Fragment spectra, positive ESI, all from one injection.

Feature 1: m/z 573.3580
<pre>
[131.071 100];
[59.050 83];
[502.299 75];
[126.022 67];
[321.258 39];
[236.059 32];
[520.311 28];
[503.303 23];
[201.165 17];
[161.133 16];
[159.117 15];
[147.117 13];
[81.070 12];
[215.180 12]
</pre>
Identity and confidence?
Likely formula C29H49NO7S ([M+NH4]+, ion C29H53N2O7S+). Likely class: Steroids and steroid derivatives. It comes off at 251 s.
Structure candidates for C29H49NO7S [M+NH4]+, most likely first: CC(C(=O)CCC(C)C1CCC2C3C(O)CC4CC(O)CCC4(C)C3CCC12C)C(=O)NCCS(=O)(=O)O (in silico), p=0.15; none of these, p=0.85

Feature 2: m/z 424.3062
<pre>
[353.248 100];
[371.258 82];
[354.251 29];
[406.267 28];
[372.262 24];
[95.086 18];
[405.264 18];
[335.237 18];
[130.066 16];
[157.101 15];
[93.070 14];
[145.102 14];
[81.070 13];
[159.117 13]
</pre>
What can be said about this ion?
Likely formula C24H38O5 ([M+NH4]+, ion C24H42NO5+). It comes off at 250 s.
Structure candidates for C24H38O5 [M+NH4]+, most likely first: 3beta,7alpha,12alpha-Trihydroxychol-5-en-24-oic Acid, CC(CCC(=O)O)C1CCC2C3C(O)C=C4CC(O)CCC4(C)C3CC(O)C12C, p=0.41; none of these, p=0.59

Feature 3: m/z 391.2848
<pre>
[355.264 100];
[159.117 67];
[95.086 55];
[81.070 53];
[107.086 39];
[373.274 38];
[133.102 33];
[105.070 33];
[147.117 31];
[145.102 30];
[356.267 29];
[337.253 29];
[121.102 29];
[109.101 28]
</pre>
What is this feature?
Likely formula C24H38O4 ([M+H]+, ion C24H39O4+). It comes off at 249 s.
Structure candidates for C24H38O4 [M+H]+, most likely first: CC(CCC(=O)O)C1CCC2C3CC(=O)C4CC(O)CCC4(C)C3CCC12C, p=0.09; 3beta,7beta-Dihydroxychol-5-en-24-oic Acid, CC(CCC(=O)O)C1CCC2C3C(O)C=C4CC(O)CCC4(C)C3CCC12C, p=0.05; none of these, p=0.86

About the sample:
Sample origin: Mus musculus
Acquired on: Q-Exactive
Genotype: Apoe knockout
Material: feces
Project: ApoEKO IHC mousegut
Accession: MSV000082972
